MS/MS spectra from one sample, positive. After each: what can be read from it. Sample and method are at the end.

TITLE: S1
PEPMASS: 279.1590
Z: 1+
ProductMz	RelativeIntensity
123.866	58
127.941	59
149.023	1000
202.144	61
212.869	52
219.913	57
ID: Likely formula C16H22O4 ([M+H]+, ion C16H23O4+). Class: Benzene and substituted derivatives. RT 0.6 min.
Annotated peaks: m/z 149.023 C8H5O3+
Candidates for C16H22O4 [M+H]+, with the chance of each: Dibutyl phthalate, CCCCOC(=O)c1ccccc1C(=O)OCCCC 30%; Diisobutyl phthalate, CC(C)COC(=O)c1ccccc1C(=O)OCC(C)C 8%; Octyl hydrogen phthalate, CCCCCCCCOC(=O)c1ccccc1C(=O)O 6%; MEHP, CCCCC(CC)COC(=O)c1ccccc1C(=O)O 5%; something else 51%

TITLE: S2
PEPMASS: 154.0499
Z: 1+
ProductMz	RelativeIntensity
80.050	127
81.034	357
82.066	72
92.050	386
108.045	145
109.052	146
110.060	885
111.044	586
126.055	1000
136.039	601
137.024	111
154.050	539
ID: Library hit: 3-amino-5-hydroxybenzoic acid; C7H7NO3; [M+H]+; Nc1cc(O)cc(C(=O)O)c1. Class: Benzenoids > Benzene and substituted derivatives. RT 1.5 min.
Annotated peaks: m/z 80.050 C5H6N+ (C2H2O3 lost); m/z 81.034 C5H5O+ (C2H3NO2 lost); m/z 82.066 C5H8N+ (C2O3 lost); m/z 92.050 C6H6N+ (CH2O3 lost); m/z 108.045 C6H6NO+ (CH2O2 lost); m/z 109.052 C6H7NO+•; m/z 110.060 C6H8NO+ (CO2 lost); m/z 111.044 C6H7O2+ (HNCO lost); m/z 126.055 C6H8NO2+ (CO lost); m/z 136.039 C7H6NO2+ (H2O lost); m/z 137.024 C7H5O3+ (NH3 lost); m/z 154.050 precursor

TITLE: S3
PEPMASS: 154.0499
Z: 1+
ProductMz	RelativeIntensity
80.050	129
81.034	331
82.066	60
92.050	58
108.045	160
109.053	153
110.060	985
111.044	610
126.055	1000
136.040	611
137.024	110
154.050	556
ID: Putatively 3-amino-5-hydroxybenzoic acid (C7H7NO3, [M+H]+): c1(C(=O)O)cc(N)cc(O)c1. (Benzene and substituted derivatives). RT 1.7 min.
Annotated peaks: m/z 80.050 C5H6N+ (C2H2O3 lost); m/z 81.034 C5H5O+ (C2H3NO2 lost); m/z 82.066 C5H8N+ (C2O3 lost); m/z 92.050 C6H6N+ (CH2O3 lost); m/z 108.045 C6H6NO+ (CH2O2 lost); m/z 109.053 C6H7NO+•; m/z 110.060 C6H8NO+ (CO2 lost); m/z 111.044 C6H7O2+ (HNCO lost); m/z 126.055 C6H8NO2+ (CO lost); m/z 136.040 C7H6NO2+ (H2O lost); m/z 137.024 C7H5O3+ (NH3 lost); m/z 154.050 precursor

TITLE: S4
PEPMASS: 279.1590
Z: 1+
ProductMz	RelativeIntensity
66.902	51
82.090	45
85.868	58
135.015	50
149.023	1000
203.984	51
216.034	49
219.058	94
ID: Likely formula C16H22O4 ([M+H]+, ion C16H23O4+). Class: Benzene and substituted derivatives. RT 1.7 min.
Annotated peaks: m/z 149.023 C8H5O3+
Candidates for C16H22O4 [M+H]+, with the chance of each: Diisobutyl phthalate, CC(C)COC(=O)c1ccccc1C(=O)OCC(C)C 28%; Dibutyl phthalate, CCCCOC(=O)c1ccccc1C(=O)OCCCC 7%; Octyl hydrogen phthalate, CCCCCCCCOC(=O)c1ccccc1C(=O)O 6%; 2-Methyl butyl propyl phthalate, CCCOC(=O)c1ccccc1C(=O)OCC(C)CC 3%; something else 56%

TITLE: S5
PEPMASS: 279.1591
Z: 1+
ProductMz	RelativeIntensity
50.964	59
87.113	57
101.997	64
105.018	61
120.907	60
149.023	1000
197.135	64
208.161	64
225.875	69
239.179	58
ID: Likely formula C16H22O4 ([M+H]+, ion C16H23O4+). Class: Benzene and substituted derivatives. RT 2.2 min.
Annotated peaks: m/z 105.018 C3H5O4+; m/z 149.023 C8H5O3+
Candidates for C16H22O4 [M+H]+, with the chance of each: Dibutyl phthalate, CCCCOC(=O)c1ccccc1C(=O)OCCCC 21%; Diisobutyl phthalate, CC(C)COC(=O)c1ccccc1C(=O)OCC(C)C 7%; Octyl hydrogen phthalate, CCCCCCCCOC(=O)c1ccccc1C(=O)O 6%; MEHP, CCCCC(CC)COC(=O)c1ccccc1C(=O)O 4%; something else 62%

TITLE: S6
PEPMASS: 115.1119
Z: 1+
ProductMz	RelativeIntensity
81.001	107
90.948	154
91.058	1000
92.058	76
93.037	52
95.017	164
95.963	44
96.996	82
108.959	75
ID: No annotation. RT 2.4 min.

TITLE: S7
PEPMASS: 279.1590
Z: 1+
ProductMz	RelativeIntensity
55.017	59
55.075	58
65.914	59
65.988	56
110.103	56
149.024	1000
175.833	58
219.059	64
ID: Likely formula C16H22O4 ([M+H]+, ion C16H23O4+). Class: Benzene and substituted derivatives. RT 2.4 min.
Annotated peaks: m/z 55.017 C3H3O+; m/z 149.024 C8H5O3+
Candidates for C16H22O4 [M+H]+, with the chance of each: Diisobutyl phthalate, CC(C)COC(=O)c1ccccc1C(=O)OCC(C)C 30%; Octyl hydrogen phthalate, CCCCCCCCOC(=O)c1ccccc1C(=O)O 7%; Dibutyl phthalate, CCCCOC(=O)c1ccccc1C(=O)OCCCC 6%; 2-Methyl butyl propyl phthalate, CCCOC(=O)c1ccccc1C(=O)OCC(C)CC 3%; something else 54%

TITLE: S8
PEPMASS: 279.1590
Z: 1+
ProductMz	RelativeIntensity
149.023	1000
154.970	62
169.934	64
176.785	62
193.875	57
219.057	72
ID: Likely formula C16H22O4 ([M+H]+, ion C16H23O4+). Class: Benzene and substituted derivatives. RT 2.9 min.
Annotated peaks: m/z 149.023 C8H5O3+
Candidates for C16H22O4 [M+H]+, with the chance of each: Dibutyl phthalate, CCCCOC(=O)c1ccccc1C(=O)OCCCC 30%; Diisobutyl phthalate, CC(C)COC(=O)c1ccccc1C(=O)OCC(C)C 7%; Octyl hydrogen phthalate, CCCCCCCCOC(=O)c1ccccc1C(=O)O 6%; something else 57%

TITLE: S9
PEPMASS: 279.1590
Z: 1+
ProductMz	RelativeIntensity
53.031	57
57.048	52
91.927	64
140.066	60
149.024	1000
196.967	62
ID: Likely formula C16H22O4 ([M+H]+, ion C16H23O4+). Class: Benzene and substituted derivatives. RT 3.0 min.
Annotated peaks: m/z 149.024 C8H5O3+
Candidates for C16H22O4 [M+H]+, with the chance of each: Diisobutyl phthalate, CC(C)COC(=O)c1ccccc1C(=O)OCC(C)C 30%; Dibutyl phthalate, CCCCOC(=O)c1ccccc1C(=O)OCCCC 7%; Octyl hydrogen phthalate, CCCCCCCCOC(=O)c1ccccc1C(=O)O 7%; MEHP, CCCCC(CC)COC(=O)c1ccccc1C(=O)O 5%; something else 51%

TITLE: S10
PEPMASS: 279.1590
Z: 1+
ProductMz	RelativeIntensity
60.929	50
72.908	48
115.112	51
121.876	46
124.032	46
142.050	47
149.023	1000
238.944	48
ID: Likely formula C16H22O4 ([M+H]+, ion C16H23O4+). Class: Benzene and substituted derivatives. RT 3.1 min.
Annotated peaks: m/z 115.112 C7H15O+; m/z 149.023 C8H5O3+
Candidates for C16H22O4 [M+H]+, with the chance of each: Diisobutyl phthalate, CC(C)COC(=O)c1ccccc1C(=O)OCC(C)C 18%; Dibutyl phthalate, CCCCOC(=O)c1ccccc1C(=O)OCCCC 6%; Octyl hydrogen phthalate, CCCCCCCCOC(=O)c1ccccc1C(=O)O 5%; something else 71%

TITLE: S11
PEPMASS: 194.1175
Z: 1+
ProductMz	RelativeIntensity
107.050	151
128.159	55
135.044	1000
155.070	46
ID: Composition C11H16NO2+; not identified further. RT 3.6 min.
Annotated peaks: m/z 107.050 C7H7O+ (C4H9NO lost); m/z 135.044 C8H7O2+ (C3H9N lost)

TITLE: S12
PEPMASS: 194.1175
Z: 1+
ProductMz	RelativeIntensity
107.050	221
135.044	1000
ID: Composition C11H16NO2+; not identified further. RT 3.7 min.
Annotated peaks: m/z 107.050 C7H7O+ (C4H9NO lost); m/z 135.044 C8H7O2+ (C3H9N lost)

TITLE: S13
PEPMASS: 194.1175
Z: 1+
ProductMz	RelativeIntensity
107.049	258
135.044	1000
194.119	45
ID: Composition C11H16NO2+; not identified further. RT 3.7 min.
Annotated peaks: m/z 107.049 C7H7O+ (C4H9NO lost); m/z 135.044 C8H7O2+ (C3H9N lost); m/z 194.119 precursor

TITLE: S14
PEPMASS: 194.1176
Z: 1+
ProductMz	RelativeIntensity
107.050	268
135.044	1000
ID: Composition C11H16NO2+; not identified further. RT 3.9 min.
Annotated peaks: m/z 107.050 C7H7O+ (C4H9NO lost); m/z 135.044 C8H7O2+ (C3H9N lost)

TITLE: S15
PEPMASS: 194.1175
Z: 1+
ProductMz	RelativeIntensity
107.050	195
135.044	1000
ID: Composition C11H16NO2+; not identified further. RT 4.1 min.
Annotated peaks: m/z 107.050 C7H7O+ (C4H9NO lost); m/z 135.044 C8H7O2+ (C3H9N lost)

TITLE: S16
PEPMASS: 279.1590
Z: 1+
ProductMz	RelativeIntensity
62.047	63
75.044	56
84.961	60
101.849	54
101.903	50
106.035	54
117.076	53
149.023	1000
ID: Likely formula C16H22O4 ([M+H]+, ion C16H23O4+). Class: Benzene and substituted derivatives. RT 4.3 min.
Annotated peaks: m/z 75.044 C3H7O2+; m/z 149.023 C8H5O3+
Candidates for C16H22O4 [M+H]+, with the chance of each: Diisobutyl phthalate, CC(C)COC(=O)c1ccccc1C(=O)OCC(C)C 30%; Dibutyl phthalate, CCCCOC(=O)c1ccccc1C(=O)OCCCC 7%; Octyl hydrogen phthalate, CCCCCCCCOC(=O)c1ccccc1C(=O)O 6%; 2-Methyl butyl propyl phthalate, CCCOC(=O)c1ccccc1C(=O)OCC(C)CC 3%; something else 54%

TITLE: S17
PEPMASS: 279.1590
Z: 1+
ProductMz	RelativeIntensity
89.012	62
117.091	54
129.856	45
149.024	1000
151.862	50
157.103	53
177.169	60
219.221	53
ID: Likely formula C16H22O4 ([M+H]+, ion C16H23O4+). Class: Benzene and substituted derivatives. RT 6.1 min.
Annotated peaks: m/z 117.091 C6H13O2+; m/z 149.024 C8H5O3+
Candidates for C16H22O4 [M+H]+, with the chance of each: Diisobutyl phthalate, CC(C)COC(=O)c1ccccc1C(=O)OCC(C)C 30%; Dibutyl phthalate, CCCCOC(=O)c1ccccc1C(=O)OCCCC 7%; Octyl hydrogen phthalate, CCCCCCCCOC(=O)c1ccccc1C(=O)O 6%; something else 57%

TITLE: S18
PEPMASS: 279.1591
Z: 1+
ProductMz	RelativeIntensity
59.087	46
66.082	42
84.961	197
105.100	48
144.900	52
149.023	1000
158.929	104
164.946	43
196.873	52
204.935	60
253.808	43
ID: Likely formula C16H22O4 ([M+H]+, ion C16H23O4+). Class: Benzene and substituted derivatives. RT 8.0 min.
Annotated peaks: m/z 149.023 C8H5O3+
Candidates for C16H22O4 [M+H]+, with the chance of each: Diisobutyl phthalate, CC(C)COC(=O)c1ccccc1C(=O)OCC(C)C 25%; Dibutyl phthalate, CCCCOC(=O)c1ccccc1C(=O)OCCCC 6%; Octyl hydrogen phthalate, CCCCCCCCOC(=O)c1ccccc1C(=O)O 6%; 2-Methyl butyl propyl phthalate, CCCOC(=O)c1ccccc1C(=O)OCC(C)CC 4%; something else 59%

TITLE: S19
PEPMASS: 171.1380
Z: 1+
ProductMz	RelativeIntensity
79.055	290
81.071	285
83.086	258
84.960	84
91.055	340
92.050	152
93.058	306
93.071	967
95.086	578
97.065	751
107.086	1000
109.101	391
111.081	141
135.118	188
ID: Composition C10H19O2+; not identified further. RT 9.0 min.
Annotated peaks: m/z 79.055 C6H7+ (C4H12O2 lost); m/z 81.071 C6H9+ (C4H10O2 lost); m/z 83.086 C6H11+ (C4H8O2 lost); m/z 91.055 C7H7+ (C3H12O2 lost); m/z 93.071 C7H9+ (C3H10O2 lost); m/z 95.086 C7H11+ (C3H8O2 lost); m/z 97.065 C6H9O+ (C4H10O lost); m/z 107.086 C8H11+ (C2H8O2 lost); m/z 109.101 C8H13+ (C2H6O2 lost); m/z 111.081 C7H11O+ (C3H8O lost)

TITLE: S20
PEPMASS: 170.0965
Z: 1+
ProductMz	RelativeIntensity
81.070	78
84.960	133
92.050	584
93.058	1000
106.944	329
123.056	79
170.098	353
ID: Composition C12H12N+; not identified further. Class: Benzene and substituted derivatives. RT 9.2 min.
Annotated peaks: m/z 81.070 C6H9+ (C6H3N lost); m/z 92.050 C6H6N+ (C6H6 lost); m/z 93.058 C6H7N+•; m/z 170.098 precursor

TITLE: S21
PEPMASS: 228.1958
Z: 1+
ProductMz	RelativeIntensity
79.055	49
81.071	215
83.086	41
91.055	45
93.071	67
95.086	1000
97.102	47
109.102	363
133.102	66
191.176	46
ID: Composition C13H26NO2+; not identified further. RT 9.3 min.
Annotated peaks: m/z 79.055 C6H7+; m/z 81.071 C6H9+; m/z 83.086 C6H11+; m/z 91.055 C7H7+; m/z 93.071 C7H9+; m/z 95.086 C7H11+; m/z 97.102 C7H13+; m/z 109.102 C8H13+

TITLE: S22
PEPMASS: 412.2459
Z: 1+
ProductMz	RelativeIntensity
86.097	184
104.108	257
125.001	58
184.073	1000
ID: Lipid: LPC 10:0 (C18H38NO7P, [M+H]+). RT 9.5 min.
Annotated peaks: m/z 86.097 C5H12N+; m/z 104.108 C5H14NO+; m/z 125.001 C2H6O4P+; m/z 184.073 C5H15NO4P+

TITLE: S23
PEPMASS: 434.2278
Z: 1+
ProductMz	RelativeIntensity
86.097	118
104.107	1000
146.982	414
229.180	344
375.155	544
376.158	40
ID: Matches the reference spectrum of LPC 10:0: C18H38NO7P, ion [M+Na]+. The spectrum gives chain length, not branching or attachment site. Class: lysophosphatidylcholine. RT 9.5 min.
Annotated peaks: m/z 86.097 C5H12N+; m/z 104.107 C5H14NO+; m/z 146.982 C2H5NaO4P+; m/z 229.180 C13H25O3+; m/z 375.155 C15H29NaO7P+ (C3H9N lost)

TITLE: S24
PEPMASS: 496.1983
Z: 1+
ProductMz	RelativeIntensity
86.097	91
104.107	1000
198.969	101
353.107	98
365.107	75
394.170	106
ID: Unassigned. RT 9.6 min.

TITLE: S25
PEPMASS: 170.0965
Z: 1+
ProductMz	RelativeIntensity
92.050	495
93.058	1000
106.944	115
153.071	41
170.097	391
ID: Composition C12H12N+; not identified further. Class: Benzene and substituted derivatives. RT 9.7 min.
Annotated peaks: m/z 92.050 C6H6N+ (C6H6 lost); m/z 93.058 C6H7N+•; m/z 153.071 C12H9+ (NH3 lost); m/z 170.097 precursor

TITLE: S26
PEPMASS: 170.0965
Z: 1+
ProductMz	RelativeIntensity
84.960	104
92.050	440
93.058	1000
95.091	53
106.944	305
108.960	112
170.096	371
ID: Composition C12H12N+; not identified further. Class: Benzene and substituted derivatives. RT 9.7 min.
Annotated peaks: m/z 92.050 C6H6N+ (C6H6 lost); m/z 93.058 C6H7N+•; m/z 170.096 precursor

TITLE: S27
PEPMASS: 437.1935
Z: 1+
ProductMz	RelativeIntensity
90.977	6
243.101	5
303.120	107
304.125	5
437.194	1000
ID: Composition C24H30NaO6+; not identified further. RT 9.9 min.
Annotated peaks: m/z 303.120 C15H20NaO5+; m/z 437.194 precursor
Candidates for C24H30O6 [M+Na]+, with the chance of each: Dimethyldibenzylidene sorbitol, Cc1ccc(C2OC3COC(c4ccc(C)c(C)c4)OC3C(C(O)CO)O2)cc1C 12%; CCc1ccc(C2OC3COC(c4ccc(CC)cc4)OC3C(C(O)CO)O2)cc1 7%; Eplerenone, COC(=O)C1CC2=CC(=O)CCC2(C)C23OC2CC2(C)C(CCC24CCC(=O)O4)C13 3%; Cc1ccc(C2OC3COC(c4ccc(C)cc4C)OC3C(C(O)CO)O2)c(C)c1 3%; something else 75%

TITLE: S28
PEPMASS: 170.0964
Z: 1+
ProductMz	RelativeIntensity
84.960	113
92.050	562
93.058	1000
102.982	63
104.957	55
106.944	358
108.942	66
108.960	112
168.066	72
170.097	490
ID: Composition C12H12N+; not identified further. Class: Benzene and substituted derivatives. RT 10.2 min.
Annotated peaks: m/z 92.050 C6H6N+ (C6H6 lost); m/z 93.058 C6H7N+•; m/z 170.097 precursor

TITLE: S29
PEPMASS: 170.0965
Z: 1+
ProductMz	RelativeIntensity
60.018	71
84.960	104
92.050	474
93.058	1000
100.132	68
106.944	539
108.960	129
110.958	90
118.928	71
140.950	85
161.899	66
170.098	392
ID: Composition C12H12N+; not identified further. Class: Benzene and substituted derivatives. RT 10.2 min.
Annotated peaks: m/z 92.050 C6H6N+ (C6H6 lost); m/z 93.058 C6H7N+•; m/z 170.098 precursor

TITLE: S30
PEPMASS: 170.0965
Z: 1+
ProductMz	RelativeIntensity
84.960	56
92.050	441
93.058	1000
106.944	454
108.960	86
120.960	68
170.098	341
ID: Composition C12H12N+; not identified further. Class: Benzene and substituted derivatives. RT 10.3 min.
Annotated peaks: m/z 92.050 C6H6N+ (C6H6 lost); m/z 93.058 C6H7N+•; m/z 170.098 precursor

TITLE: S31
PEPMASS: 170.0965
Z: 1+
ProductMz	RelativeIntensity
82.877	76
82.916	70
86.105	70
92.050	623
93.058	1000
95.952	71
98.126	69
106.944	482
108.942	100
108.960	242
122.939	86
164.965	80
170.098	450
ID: Composition C12H12N+; not identified further. Class: Benzene and substituted derivatives. RT 10.4 min.
Annotated peaks: m/z 92.050 C6H6N+ (C6H6 lost); m/z 93.058 C6H7N+•; m/z 170.098 precursor

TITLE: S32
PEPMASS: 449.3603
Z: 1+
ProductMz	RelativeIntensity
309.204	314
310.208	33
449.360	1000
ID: Likely formula C26H50O4 ([M+Na]+, ion C26H50NaO4+). Class: Fatty Acyls. RT 10.6 min.
Annotated peaks: m/z 309.204 C16H30NaO4+; m/z 449.360 precursor
Candidates for C26H50O4 [M+Na]+, with the chance of each: bis(8-methylnonyl) hexanedioate, CC(C)CCCCCCCOC(=O)CCCCC(=O)OCCCCCCCC(C)C 24%; bis(2-propylheptyl) hexanedioate, CCCCCC(CCC)COC(=O)CCCCC(=O)OCC(CCC)CCCCC 13%; bis(2-ethyloctyl) hexanedioate, CCCCCCC(CC)COC(=O)CCCCC(=O)OCC(CC)CCCCCC 5%; bis(5-methyl-2-propan-2-ylhexyl) hexanedioate, CC(C)CCC(COC(=O)CCCCC(=O)OCC(CCC(C)C)C(C)C)C(C)C 4%; something else 54%

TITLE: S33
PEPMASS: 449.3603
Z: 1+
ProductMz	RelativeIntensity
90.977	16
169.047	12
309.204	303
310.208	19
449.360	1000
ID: Likely formula C26H50O4 ([M+Na]+, ion C26H50NaO4+). Class: Fatty Acyls. RT 10.6 min.
Annotated peaks: m/z 169.047 C6H10NaO4+; m/z 309.204 C16H30NaO4+; m/z 449.360 precursor
Candidates for C26H50O4 [M+Na]+, with the chance of each: bis(8-methylnonyl) hexanedioate, CC(C)CCCCCCCOC(=O)CCCCC(=O)OCCCCCCCC(C)C 24%; bis(2-propylheptyl) hexanedioate, CCCCCC(CCC)COC(=O)CCCCC(=O)OCC(CCC)CCCCC 13%; bis(2-ethyloctyl) hexanedioate, CCCCCCC(CC)COC(=O)CCCCC(=O)OCC(CC)CCCCCC 5%; bis(5-methyl-2-propan-2-ylhexyl) hexanedioate, CC(C)CCC(COC(=O)CCCCC(=O)OCC(CCC(C)C)C(C)C)C(C)C 4%; something else 54%

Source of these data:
Instrument: Thermo Fusion
Sample metadata: run type: standard; material: metabolite standards
Title: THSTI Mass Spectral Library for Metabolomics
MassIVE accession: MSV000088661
